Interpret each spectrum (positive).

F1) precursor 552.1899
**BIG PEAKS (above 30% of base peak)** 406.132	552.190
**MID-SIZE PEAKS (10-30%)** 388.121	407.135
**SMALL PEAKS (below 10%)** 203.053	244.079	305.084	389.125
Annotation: Glycan H-Trisaccharide, C20H35NO15, [M+Na]+, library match (level 2). SMILES CC(=O)NC1C(O)OC(CO)C(OC2OC(CO)C(O)C(O)C2OC2OC(C)C(O)C(O)C2O)C1O The isomer Glycan Le-X Trisaccharide (CC(=O)NC1C(O)OC(CO)C(OC2OC(CO)C(O)C(O)C2O)C1OC1OC(C)C(O)C(O)C1O) fits about as well. Compound class: Organic oxygen compounds / Organooxygen compounds. RT = 1.5 min.
Peak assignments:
203.053 = C6H12NaO6+
244.079 = C8H15NNaO6+
305.084 = C10H18NaO9+
388.121 = C14H23NNaO10+
406.132 = C14H25NNaO11+
552.190 = C20H35NNaO15+ (precursor)

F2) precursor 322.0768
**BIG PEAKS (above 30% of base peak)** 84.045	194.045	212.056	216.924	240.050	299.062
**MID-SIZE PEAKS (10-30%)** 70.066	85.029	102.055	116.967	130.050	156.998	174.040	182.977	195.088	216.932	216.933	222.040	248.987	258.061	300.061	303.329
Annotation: Likely formula C11H15NO10 ([M+H]+, ion C11H16NO10+). Class: Carboxylic acids and derivatives. RT = 1.8 min.
Peak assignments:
70.066 = C4H8N+
84.045 = C4H6NO+
85.029 = C4H5O2+
102.055 = C4H8NO2+
130.050 = C5H8NO3+
156.998 = C2H5O8+
174.040 = C6H8NO5+
182.977 = C3H3O9+
194.045 = C9H8NO4+
212.056 = C9H10NO5+
222.040 = C10H8NO5+
240.050 = C10H10NO6+ (loss of CH6O4)
248.987 = C7H5O10+ (loss of C4H11N)
258.061 = C10H12NO7+ (loss of CH2O2 + H2O)
Chance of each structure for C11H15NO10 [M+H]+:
O=C(O)CCC(NC(=O)CC(O)(CC(=O)O)C(=O)O)C(=O)O 0.07
O=C(O)CCC(NC(=O)C(O)(CC(=O)O)CC(=O)O)C(=O)O 0.07
NC(CCC(=O)O)C(=O)OC(CC(=O)O)(CC(=O)O)C(=O)O 0.04
NC(CCC(=O)OC(CC(=O)O)(CC(=O)O)C(=O)O)C(=O)O 0.03
not listed 0.79

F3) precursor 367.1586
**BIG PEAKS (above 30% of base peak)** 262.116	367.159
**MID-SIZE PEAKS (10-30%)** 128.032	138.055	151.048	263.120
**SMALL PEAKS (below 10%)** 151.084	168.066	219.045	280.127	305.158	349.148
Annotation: Likely formula C14H24N4O6 ([M+Na]+, ion C14H24N4NaO6+). RT = 1.6 min.
Peak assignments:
128.032 = C3H7NNaO3+
138.055 = C7H8NO2+
151.048 = C5H8N2NaO2+
262.116 = C11H17N3NaO3+
280.127 = C11H19N3NaO4+ (loss of C3H5NO2)
349.148 = C14H22N4NaO5+ (loss of H2O)
367.159 = C14H24N4NaO6+ (precursor)
Chance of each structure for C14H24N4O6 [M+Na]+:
NCCCCC(NC(=O)C1CCC(=O)N1)C(=O)NC(CO)C(=O)O 0.44
not listed 0.56

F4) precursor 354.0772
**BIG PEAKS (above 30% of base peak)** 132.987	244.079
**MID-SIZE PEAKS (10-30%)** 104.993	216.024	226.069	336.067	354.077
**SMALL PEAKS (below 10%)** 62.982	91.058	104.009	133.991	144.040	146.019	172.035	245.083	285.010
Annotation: No annotation. RT = 1.5 min

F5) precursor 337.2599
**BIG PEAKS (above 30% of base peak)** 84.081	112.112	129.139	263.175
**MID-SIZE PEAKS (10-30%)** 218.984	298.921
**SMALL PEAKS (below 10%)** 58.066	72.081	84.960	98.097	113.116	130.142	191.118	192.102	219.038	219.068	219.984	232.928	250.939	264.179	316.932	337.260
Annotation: Likely formula C18H32N4O2 ([M+H]+, ion C18H33N4O2+). RT = 1.3 min.
Peak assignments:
84.081 = C5H10N+
112.112 = C7H14N+
129.139 = C7H17N2+
192.102 = C11H14NO2+
263.175 = C15H23N2O2+ (loss of C3H10N2)
337.260 = C18H33N4O2+ (precursor)
Chance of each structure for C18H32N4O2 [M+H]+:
NCCCNCCCCNCCCNC(=O)Cc1ccc(O)cc1 0.21
NCCCNCCCCNCCCNC(=O)Cc1ccccc1O 0.11
NCCCNCCCCNCCCNC(=O)Cc1cccc(O)c1 0.07
not listed 0.61

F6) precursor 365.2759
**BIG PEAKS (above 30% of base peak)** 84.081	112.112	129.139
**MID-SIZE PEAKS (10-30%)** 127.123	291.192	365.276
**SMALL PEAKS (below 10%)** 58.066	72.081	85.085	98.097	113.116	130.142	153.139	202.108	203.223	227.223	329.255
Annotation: Likely formula C16H36N4O5 ([M+H]+, ion C16H37N4O5+). Class: Organooxygen compounds. RT = 1.2 min.
Peak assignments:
84.081 = C5H10N+
98.097 = C6H12N+
112.112 = C7H14N+
127.123 = C7H15N2+
129.139 = C7H17N2+
203.223 = C10H27N4+
227.223 = C12H27N4+
291.192 = C13H27N2O5+ (loss of C3H10N2)
329.255 = C16H33N4O3+ (loss of 2 H2O)
365.276 = C16H37N4O5+ (precursor)

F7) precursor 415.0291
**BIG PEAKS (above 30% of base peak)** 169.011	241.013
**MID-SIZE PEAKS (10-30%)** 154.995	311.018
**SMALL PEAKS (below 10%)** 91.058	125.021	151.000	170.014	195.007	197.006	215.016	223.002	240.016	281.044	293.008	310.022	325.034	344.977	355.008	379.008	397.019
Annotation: No annotation. RT = 2.2 min

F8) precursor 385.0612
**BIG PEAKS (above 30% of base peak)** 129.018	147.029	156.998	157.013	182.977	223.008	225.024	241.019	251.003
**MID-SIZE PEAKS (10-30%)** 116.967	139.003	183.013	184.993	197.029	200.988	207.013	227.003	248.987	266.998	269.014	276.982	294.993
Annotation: Ion formula probably C12H17O14+. RT = 1.7 min.
Peak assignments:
129.018 = C5H5O4+
147.029 = C5H7O5+
156.998 = C2H5O8+
157.013 = C6H5O5+
182.977 = C3H3O9+
183.013 = C4H7O8+
184.993 = C3H5O9+
197.029 = C5H9O8+
200.988 = C3H5O10+
207.013 = C6H7O8+
223.008 = C6H7O9+
225.024 = C6H9O9+
227.003 = C5H7O10+
241.019 = C6H9O10+
248.987 = C7H5O10+
251.003 = C7H7O10+
266.998 = C7H7O11+
269.014 = C7H9O11+
294.993 = C8H7O12+ (loss of C4H10O2)
Chance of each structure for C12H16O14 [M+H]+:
O=C(O)CC(O)(CC(=O)OC(C(=O)O)C(O)C(O)C(O)C(=O)O)C(=O)O 0.10
not listed 0.90

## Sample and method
Organism or sample type: Vipera
Mass spectrometer: Q Exactive HF
Preparation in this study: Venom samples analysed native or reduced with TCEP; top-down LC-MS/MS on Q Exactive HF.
Sample: treatment: native (not reduced); material: venom
Dataset: Top-down venomics of 12 turkish viper species
